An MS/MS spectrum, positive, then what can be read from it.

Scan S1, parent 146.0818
s (above 40% of base peak) | 86.0601 [C4H8NO+ loss of C2H4O2]
m (10-40%) | 82.0641 / 84.9584 / 87.0428 / 100.0731 / 100.1132 / 101.0611 / 102.9689 / 111.0423 / 118.0862 [C5H12NO2+ loss of CO] / 127.0417 / 128.0707 [C6H10NO2+ loss of H2O]
w (below 10%) | 84.0428 / 86.9933 / 102.0569 / 119.0908 / 128.9764 / 130.0253
-> The ion is C6H12NO3+. Retention 0.8 min.

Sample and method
Organism: Homo sapiens
Acquired on: maXis
Clinical group: rotavirus vaccine non-responder
Extract: ethanol extraction
Recent antibiotic use: <6 months
Material: stool
Project: CMI - UVA Fecal Metabolomics 10.11.2018
